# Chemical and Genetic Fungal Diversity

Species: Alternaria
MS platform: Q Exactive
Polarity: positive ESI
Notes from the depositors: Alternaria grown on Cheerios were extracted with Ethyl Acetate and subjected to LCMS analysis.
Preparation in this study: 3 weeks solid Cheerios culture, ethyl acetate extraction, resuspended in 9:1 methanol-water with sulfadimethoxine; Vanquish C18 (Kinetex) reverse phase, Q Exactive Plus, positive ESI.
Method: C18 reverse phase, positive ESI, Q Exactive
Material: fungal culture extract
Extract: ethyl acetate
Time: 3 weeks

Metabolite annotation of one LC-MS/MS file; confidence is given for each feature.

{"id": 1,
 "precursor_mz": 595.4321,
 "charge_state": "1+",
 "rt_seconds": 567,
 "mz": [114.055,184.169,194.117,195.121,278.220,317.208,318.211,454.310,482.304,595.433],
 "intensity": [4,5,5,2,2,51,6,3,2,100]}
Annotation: No confident match or formula.

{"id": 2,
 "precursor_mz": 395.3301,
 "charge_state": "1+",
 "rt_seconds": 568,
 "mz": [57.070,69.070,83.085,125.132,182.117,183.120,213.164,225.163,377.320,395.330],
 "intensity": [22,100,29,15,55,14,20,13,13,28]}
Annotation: The ion is C28H43O+. (p = 0.99).
Peak assignments: 395.330 = C28H43O+ precursor | 377.320 = C28H41+ loss of H2O | 225.163 = C17H21+ | 213.164 = C16H21+ | 125.132 = C9H17+ | 83.085 = C6H11+ | 69.070 = C5H9+ | 57.070 = C4H9+
Possible structures for C28H42O [M+H]+ (probability): CC(C)C(C)C=CC(C)C1CC=C2C3=C(CCC21C)C1(C)CCC(O)CC1=CC3 (0.31) | not listed (0.69)

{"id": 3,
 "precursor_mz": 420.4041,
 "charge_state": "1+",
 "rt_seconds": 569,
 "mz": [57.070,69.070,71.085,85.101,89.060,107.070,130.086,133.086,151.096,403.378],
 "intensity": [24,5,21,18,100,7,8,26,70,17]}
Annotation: Ion C24H54NO4+, likely [M+NH4]+ of C24H50O4; structure open. Likely class: Organooxygen compounds. (p = 0.99).
Peak assignments: 403.378 = C24H51O4+ loss of NH3 | 151.096 = C6H15O4+ | 107.070 = C4H11O3+ | 85.101 = C6H13+ | 71.085 = C5H11+ | 69.070 = C5H9+ | 57.070 = C4H9+
Possible structures for C24H50O4 [M+NH4]+ (probability): 2-[2-(2-octadecoxyethoxy)ethoxy]ethanol, CCCCCCCCCCCCCCCCCCOCCOCCOCCO (0.46) | CC(C)CCCCCCCCCCCCCCCOCCOCCOCCO (in silico) (0.06) | not listed (0.48)

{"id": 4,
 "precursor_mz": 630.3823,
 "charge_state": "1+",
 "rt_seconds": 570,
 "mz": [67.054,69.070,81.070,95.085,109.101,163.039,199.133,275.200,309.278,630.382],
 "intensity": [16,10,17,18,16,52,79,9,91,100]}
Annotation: Ion C31H53N5NaO7+, likely [M+Na]+ of C31H53N5O7; structure open. Likely class: Peptidomimetics. Another ion of the same compound would help confirm this. (p = 0.92).
Peak assignments: 630.382 = C31H53N5NaO7+ precursor | 309.278 = C20H37O2+ | 275.200 = C18H27O2+ | 199.133 = C11H19O3+ | 163.039 = C9H7O3+ | 109.101 = C8H13+ | 95.085 = C7H11+ | 81.070 = C6H9+ | 69.070 = C5H9+ | 67.054 = C5H7+

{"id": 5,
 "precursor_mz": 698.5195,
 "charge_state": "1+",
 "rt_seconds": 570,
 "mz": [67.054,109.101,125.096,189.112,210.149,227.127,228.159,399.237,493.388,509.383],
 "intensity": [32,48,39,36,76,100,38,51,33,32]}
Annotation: The ion is C39H72NO9+. Likely class: Glycerolipids. (p = 0.98).
Peak assignments: 509.383 = C30H53O6+ | 493.388 = C30H53O5+ | 399.237 = C21H35O7+ | 228.159 = C12H22NO3+ | 227.127 = C12H19O4+ | 210.149 = C12H20NO2+ | 189.112 = C9H17O4+ | 125.096 = C8H13O+ | 109.101 = C8H13+ | 67.054 = C5H7+

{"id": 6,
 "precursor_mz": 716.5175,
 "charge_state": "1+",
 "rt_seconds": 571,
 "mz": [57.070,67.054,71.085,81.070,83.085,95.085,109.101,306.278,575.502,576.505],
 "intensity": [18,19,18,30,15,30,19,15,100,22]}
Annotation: Lipid PE 34:2 (C39H74NO8P, [M+H]+); chains and positions are not fixed. (p = 0.94).
Peak assignments: 575.502 = C37H67O4+ | 306.278 = C20H36NO+ | 109.101 = C8H13+ | 95.085 = C7H11+ | 83.085 = C6H11+ | 81.070 = C6H9+ | 71.085 = C5H11+ | 67.054 = C5H7+ | 57.070 = C4H9+

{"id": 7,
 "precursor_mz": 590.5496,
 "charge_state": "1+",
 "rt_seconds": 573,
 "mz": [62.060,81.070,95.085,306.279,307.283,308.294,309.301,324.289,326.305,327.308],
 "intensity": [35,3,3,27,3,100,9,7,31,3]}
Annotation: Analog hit: Cer 36:2;O2 | [M+H-H2O]+ | delta +44.0262 | +C2H4O. That gives C38H72NO3+. The link is tentative.
Peak assignments: 326.305 = C20H40NO2+ | 308.294 = C20H38NO+ | 95.085 = C7H11+ | 81.070 = C6H9+

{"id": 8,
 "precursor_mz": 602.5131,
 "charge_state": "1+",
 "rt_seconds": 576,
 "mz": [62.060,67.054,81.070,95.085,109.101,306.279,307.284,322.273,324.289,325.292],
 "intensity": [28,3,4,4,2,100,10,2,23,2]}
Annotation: Best ion formula, uncertain: C38H68NO4+. (p = 0.85).
Peak assignments: 324.289 = C20H38NO2+ | 306.279 = C20H36NO+ | 95.085 = C7H11+ | 81.070 = C6H9+ | 62.060 = C2H8NO+

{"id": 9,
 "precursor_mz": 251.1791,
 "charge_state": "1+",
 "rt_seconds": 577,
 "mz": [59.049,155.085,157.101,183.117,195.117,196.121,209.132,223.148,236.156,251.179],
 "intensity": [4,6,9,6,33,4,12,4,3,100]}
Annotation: The ion is C19H23+. (p = 0.99).
Peak assignments: 251.179 = C19H23+ precursor | 223.148 = C17H19+ loss of C2H4 | 209.132 = C16H17+ loss of C3H6 | 195.117 = C15H15+ loss of C4H8 | 183.117 = C14H15+ loss of C5H8 | 157.101 = C12H13+ loss of C7H10 | 155.085 = C12H11+ loss of C7H12

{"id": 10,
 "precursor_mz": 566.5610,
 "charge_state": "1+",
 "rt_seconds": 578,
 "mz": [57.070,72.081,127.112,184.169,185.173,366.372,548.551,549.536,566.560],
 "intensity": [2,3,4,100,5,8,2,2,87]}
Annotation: Ion C35H72N3O2+, likely [M+H]+ of C35H71N3O2; structure open. Likely class: Fatty Acyls. (p = 0.88).
Peak assignments: 566.560 = C35H72N3O2+ precursor | 366.372 = C24H48NO+ | 184.169 = C11H22NO+ | 127.112 = C8H15O+
Possible structures for C35H71N3O2 [M+H]+ (probability): CCCCCCCCCCCCCCCCCCCC(=O)NCCCCNCCCNC(=O)CCCCCCC (in silico) (0.14) | not listed (0.86)

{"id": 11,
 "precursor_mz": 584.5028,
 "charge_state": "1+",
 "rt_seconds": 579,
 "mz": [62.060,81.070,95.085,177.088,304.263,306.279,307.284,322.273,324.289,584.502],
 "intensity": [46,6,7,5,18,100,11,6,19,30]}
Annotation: Ion C38H66NO3+, likely [M+H]+ of C38H65NO3; structure open. (p = 0.71).
Peak assignments: 584.502 = C38H66NO3+ precursor | 324.289 = C20H38NO2+ | 322.273 = C20H36NO2+ | 306.279 = C20H36NO+ | 304.263 = C20H34NO+ | 95.085 = C7H11+ | 81.070 = C6H9+ | 62.060 = C2H8NO+
Possible structures for C38H65NO3 [M+H]+ (probability): CCC=CCC=CCC=CCCCCCCCC(=O)OCCNC(=O)CCCCCCCC=CCC=CCCCCC (in silico) (0.10) | CCC=CCC=CCC=CCCCCCCCC(=O)N(CCO)C(=O)CCCCCCCC=CCC=CCCCCC (in silico) (0.05) | not listed (0.85)

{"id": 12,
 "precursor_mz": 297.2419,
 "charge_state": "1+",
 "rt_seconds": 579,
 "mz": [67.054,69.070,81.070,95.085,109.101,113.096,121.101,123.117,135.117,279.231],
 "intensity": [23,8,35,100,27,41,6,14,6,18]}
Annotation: The ion is C18H33O3+. (p = 1.00).
Peak assignments: 279.231 = C18H31O2+ loss of H2O | 135.117 = C10H15+ | 123.117 = C9H15+ | 113.096 = C7H13O+ | 109.101 = C8H13+ | 95.085 = C7H11+ | 81.070 = C6H9+ | 69.070 = C5H9+ | 67.054 = C5H7+

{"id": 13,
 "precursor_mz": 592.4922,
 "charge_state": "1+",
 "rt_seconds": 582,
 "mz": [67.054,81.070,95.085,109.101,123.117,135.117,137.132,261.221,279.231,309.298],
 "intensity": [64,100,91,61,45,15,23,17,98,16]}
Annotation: The ion is C36H66NO5+. (p = 0.96).
Peak assignments: 279.231 = C18H31O2+ | 261.221 = C18H29O+ | 137.132 = C10H17+ | 135.117 = C10H15+ | 123.117 = C9H15+ | 109.101 = C8H13+ | 95.085 = C7H11+ | 81.070 = C6H9+ | 67.054 = C5H7+

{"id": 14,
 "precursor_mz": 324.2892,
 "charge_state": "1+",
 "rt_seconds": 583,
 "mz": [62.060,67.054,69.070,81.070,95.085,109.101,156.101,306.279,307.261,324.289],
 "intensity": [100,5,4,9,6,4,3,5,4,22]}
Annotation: The ion is C20H38NO2+. Likely class: Organonitrogen compounds. (p = 1.00).
Peak assignments: 324.289 = C20H38NO2+ precursor | 306.279 = C20H36NO+ loss of H2O | 95.085 = C7H11+ | 81.070 = C6H9+ | 69.070 = C5H9+ | 67.054 = C5H7+ | 62.060 = C2H8NO+

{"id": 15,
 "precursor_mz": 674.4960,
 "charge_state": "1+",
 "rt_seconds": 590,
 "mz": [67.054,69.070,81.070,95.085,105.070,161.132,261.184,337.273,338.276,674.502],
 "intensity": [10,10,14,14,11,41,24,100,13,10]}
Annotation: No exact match. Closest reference: DG 36:7 ([M+NH4]+ 628.4936), shifted by +46.0055 (+CH2O2). Likely C40H64O7, observed as [M+NH4]+. The link is tentative.
Peak assignments: 674.502 = C40H68NO7+ precursor | 337.273 = C21H37O3+ | 261.184 = C17H25O2+ | 161.132 = C12H17+ | 105.070 = C8H9+ | 95.085 = C7H11+ | 81.070 = C6H9+ | 69.070 = C5H9+ | 67.054 = C5H7+

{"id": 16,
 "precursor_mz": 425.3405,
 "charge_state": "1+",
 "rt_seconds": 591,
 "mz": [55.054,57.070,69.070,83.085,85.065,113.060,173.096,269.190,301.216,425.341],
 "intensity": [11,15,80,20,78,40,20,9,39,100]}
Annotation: Ion C29H45O2+, likely [M+H]+ of C29H44O2; structure open. Likely class: Steroids and steroid derivatives. (p = 0.81).
Peak assignments: 425.341 = C29H45O2+ precursor | 301.216 = C20H29O2+ | 269.190 = C19H25O+ | 173.096 = C12H13O+ | 113.060 = C6H9O2+ | 85.065 = C5H9O+ | 83.085 = C6H11+ | 69.070 = C5H9+ | 57.070 = C4H9+ | 55.054 = C4H7+

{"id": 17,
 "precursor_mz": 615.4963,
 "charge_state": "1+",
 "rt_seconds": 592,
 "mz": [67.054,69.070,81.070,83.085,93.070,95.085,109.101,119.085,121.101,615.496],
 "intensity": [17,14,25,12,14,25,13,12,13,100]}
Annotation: The ion is C39H67O5+. Likely class: Glycerolipids. (p = 0.99).
Peak assignments: 615.496 = C39H67O5+ precursor | 119.085 = C9H11+ | 109.101 = C8H13+ | 95.085 = C7H11+ | 93.070 = C7H9+ | 83.085 = C6H11+ | 81.070 = C6H9+ | 69.070 = C5H9+ | 67.054 = C5H7+

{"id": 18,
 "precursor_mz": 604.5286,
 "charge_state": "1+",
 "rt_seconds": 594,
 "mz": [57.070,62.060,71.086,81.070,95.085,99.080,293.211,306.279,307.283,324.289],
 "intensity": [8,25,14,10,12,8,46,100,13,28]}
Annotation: Best ion formula, uncertain: C38H70NO4+. Another ion of the same compound would help confirm this. (p = 0.73).
Peak assignments: 324.289 = C20H38NO2+ | 306.279 = C20H36NO+ | 293.211 = C18H29O3+ | 99.080 = C6H11O+ | 95.085 = C7H11+ | 81.070 = C6H9+ | 71.086 = C5H11+ | 62.060 = C2H8NO+ | 57.070 = C4H9+

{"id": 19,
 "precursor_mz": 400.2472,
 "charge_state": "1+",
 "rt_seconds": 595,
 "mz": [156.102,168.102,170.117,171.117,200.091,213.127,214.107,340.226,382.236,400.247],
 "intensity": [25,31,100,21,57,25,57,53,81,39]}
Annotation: The ion is C24H34NO4+. (p = 0.99).
Peak assignments: 400.247 = C24H34NO4+ precursor | 382.236 = C24H32NO3+ loss of H2O | 340.226 = C22H30NO2+ loss of C2H4O2 | 214.107 = C10H16NO4+ | 213.127 = C15H17O+ | 200.091 = C9H14NO4+ | 171.117 = C13H15+ | 170.117 = C9H16NO2+ | 168.102 = C9H14NO2+ | 156.102 = C8H14NO2+

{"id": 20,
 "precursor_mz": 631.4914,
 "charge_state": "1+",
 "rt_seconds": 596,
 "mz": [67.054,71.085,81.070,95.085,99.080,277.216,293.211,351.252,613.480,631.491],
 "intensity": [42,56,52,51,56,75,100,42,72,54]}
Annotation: The ion is C39H67O6+. Likely class: Glycerolipids. (p = 0.97).
Peak assignments: 631.491 = C39H67O6+ precursor | 613.480 = C39H65O5+ loss of H2O | 351.252 = C21H35O4+ | 293.211 = C18H29O3+ | 277.216 = C18H29O2+ | 99.080 = C6H11O+ | 95.085 = C7H11+ | 81.070 = C6H9+ | 71.085 = C5H11+ | 67.054 = C5H7+
